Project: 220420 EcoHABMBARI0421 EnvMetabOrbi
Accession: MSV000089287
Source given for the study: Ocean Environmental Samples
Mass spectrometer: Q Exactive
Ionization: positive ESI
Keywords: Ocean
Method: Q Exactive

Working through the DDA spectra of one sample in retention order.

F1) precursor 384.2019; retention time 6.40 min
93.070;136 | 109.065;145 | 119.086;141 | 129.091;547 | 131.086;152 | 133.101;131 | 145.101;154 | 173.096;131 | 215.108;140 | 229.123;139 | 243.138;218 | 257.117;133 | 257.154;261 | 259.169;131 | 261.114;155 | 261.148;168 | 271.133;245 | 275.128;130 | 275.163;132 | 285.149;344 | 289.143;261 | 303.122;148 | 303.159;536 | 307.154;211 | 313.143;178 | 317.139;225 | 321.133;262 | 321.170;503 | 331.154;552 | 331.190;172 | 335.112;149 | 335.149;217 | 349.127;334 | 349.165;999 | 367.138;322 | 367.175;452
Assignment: Ion C19H30NO7+, likely [M+NH4]+ of C19H26O7; structure open.
Fragment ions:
367.175: C19H27O7+ (NH3 lost)
349.165: C19H25O6+ (H2O + NH3 lost)
335.149: C18H23O6+ (CH7NO lost)
331.154: C19H23O5+ (2 H2O + NH3 lost)
321.170: C18H25O5+ (CH5NO2 lost)
321.133: C17H21O6+ (C2H9NO lost)
317.139: C18H21O5+ (CH9NO2 lost)
313.143: C19H21O4+ (H9NO3 lost)
307.154: C17H23O5+ (C2H7NO2 lost)
303.159: C18H23O4+ (CH7NO3 lost)
303.122: C17H19O5+ (C2H11NO2 lost)
289.143: C17H21O4+ (C2H9NO3 lost)
285.149: C18H21O3+ (CH9NO4 lost)
275.128: C16H19O4+
271.133: C17H19O3+
261.148: C16H21O3+
259.169: C17H23O2+
257.154: C17H21O2+
257.117: C16H17O3+
243.138: C16H19O2+
173.096: C12H13O+
145.101: C11H13+
133.101: C10H13+
131.086: C10H11+
129.091: C7H13O2+
119.086: C9H11+
109.065: C7H9O+
93.070: C7H9+

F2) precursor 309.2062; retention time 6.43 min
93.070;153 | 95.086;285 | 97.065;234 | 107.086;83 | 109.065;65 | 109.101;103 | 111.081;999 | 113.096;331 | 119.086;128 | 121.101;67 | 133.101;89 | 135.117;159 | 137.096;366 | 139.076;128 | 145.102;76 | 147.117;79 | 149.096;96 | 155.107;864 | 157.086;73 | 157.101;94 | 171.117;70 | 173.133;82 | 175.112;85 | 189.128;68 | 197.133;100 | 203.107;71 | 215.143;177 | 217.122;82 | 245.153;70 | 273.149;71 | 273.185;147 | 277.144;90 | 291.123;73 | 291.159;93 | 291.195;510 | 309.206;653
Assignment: Ion formula C18H29O4+; adduct and structure open.
Fragment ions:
309.206: precursor
291.195: C18H27O3+ (H2O lost)
273.185: C18H25O2+ (2 H2O lost)
245.153: C16H21O2+ (C2H8O2 lost)
215.143: C15H19O+ (C3H10O3 lost)
197.133: C15H17+
189.128: C13H17O+
175.112: C12H15O+
173.133: C13H17+
157.101: C12H13+
157.086: C8H13O3+
155.107: C9H15O2+
149.096: C10H13O+
147.117: C11H15+
145.102: C11H13+
139.076: C8H11O2+
137.096: C9H13O+
135.117: C10H15+
133.101: C10H13+
121.101: C9H13+
119.086: C9H11+
113.096: C7H13O+
111.081: C7H11O+
109.101: C8H13+
109.065: C7H9O+
107.086: C8H11+
97.065: C6H9O+
95.086: C7H11+
93.070: C7H9+

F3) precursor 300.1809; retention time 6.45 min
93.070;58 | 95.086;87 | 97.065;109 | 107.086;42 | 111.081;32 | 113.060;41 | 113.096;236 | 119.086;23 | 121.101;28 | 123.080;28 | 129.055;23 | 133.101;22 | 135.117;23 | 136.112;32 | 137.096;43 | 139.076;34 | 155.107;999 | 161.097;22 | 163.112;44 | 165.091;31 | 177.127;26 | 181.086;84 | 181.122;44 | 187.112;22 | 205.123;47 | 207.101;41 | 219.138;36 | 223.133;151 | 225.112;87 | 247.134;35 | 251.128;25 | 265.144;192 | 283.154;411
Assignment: Ion C15H26NO5+, likely [M+NH4]+ of C15H22O5; structure open.
Fragment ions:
283.154: C15H23O5+ (NH3 lost)
265.144: C15H21O4+ (H2O + NH3 lost)
225.112: C12H17O4+ (C3H9NO lost)
223.133: C13H19O3+ (C2H7NO2 lost)
207.101: C12H15O3+ (C3H11NO2 lost)
205.123: C13H17O2+ (C2H9NO3 lost)
181.122: C11H17O2+
181.086: C10H13O3+
163.112: C11H15O+
155.107: C9H15O2+
137.096: C9H13O+
113.096: C7H13O+
113.060: C6H9O2+
107.086: C8H11+
97.065: C6H9O+
95.086: C7H11+
93.070: C7H9+

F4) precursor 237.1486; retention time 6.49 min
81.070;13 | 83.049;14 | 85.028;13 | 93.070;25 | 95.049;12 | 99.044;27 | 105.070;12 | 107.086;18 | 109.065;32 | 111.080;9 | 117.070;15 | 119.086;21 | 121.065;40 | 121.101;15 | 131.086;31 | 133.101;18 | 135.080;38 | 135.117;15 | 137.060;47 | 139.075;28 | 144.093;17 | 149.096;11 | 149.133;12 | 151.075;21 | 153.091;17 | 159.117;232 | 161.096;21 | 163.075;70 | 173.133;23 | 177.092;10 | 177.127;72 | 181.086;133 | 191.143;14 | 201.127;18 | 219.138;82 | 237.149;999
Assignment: Ion formula C14H21O3+; adduct and structure open.
Fragment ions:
237.149: precursor
219.138: C14H19O2+ (H2O lost)
201.127: C14H17O+ (2 H2O lost)
191.143: C13H19O+ (CH2O2 lost)
181.086: C10H13O3+ (C4H8 lost)
177.127: C12H17O+ (C2H4O2 lost)
177.092: C11H13O2+ (C3H8O lost)
173.133: C13H17+ (CH2O2 + H2O lost)
163.075: C10H11O2+ (C4H10O lost)
161.096: C11H13O+ (C3H8O2 lost)
159.117: C12H15+ (C2H6O3 lost)
153.091: C9H13O2+ (C5H8O lost)
151.075: C9H11O2+ (C5H10O lost)
149.133: C11H17+ (C3H4O3 lost)
149.096: C10H13O+ (C4H8O2 lost)
139.075: C8H11O2+ (C6H10O lost)
137.060: C8H9O2+
135.117: C10H15+
135.080: C9H11O+
133.101: C10H13+
131.086: C10H11+
121.101: C9H13+
121.065: C8H9O+
119.086: C9H11+
117.070: C9H9+
109.065: C7H9O+
107.086: C8H11+
105.070: C8H9+
99.044: C5H7O2+
95.049: C6H7O+
93.070: C7H9+
85.028: C4H5O2+
83.049: C5H7O+
81.070: C6H9+

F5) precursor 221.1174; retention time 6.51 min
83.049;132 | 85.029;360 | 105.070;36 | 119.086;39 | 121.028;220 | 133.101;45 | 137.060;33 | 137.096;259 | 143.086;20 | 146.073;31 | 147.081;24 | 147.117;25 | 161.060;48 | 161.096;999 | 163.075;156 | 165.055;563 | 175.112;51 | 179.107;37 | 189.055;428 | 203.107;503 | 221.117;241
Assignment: Ion formula C13H17O3+; adduct and structure open.
Fragment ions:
221.117: precursor
203.107: C13H15O2+ (H2O lost)
175.112: C12H15O+ (CH2O2 lost)
165.055: C9H9O3+ (C4H8 lost)
163.075: C10H11O2+ (C3H6O lost)
161.096: C11H13O+ (C2H4O2 lost)
161.060: C10H9O2+ (C3H8O lost)
137.096: C9H13O+ (C4H4O2 lost)
133.101: C10H13+ (C3H4O3 lost)
121.028: C7H5O2+
85.029: C4H5O2+
83.049: C5H7O+
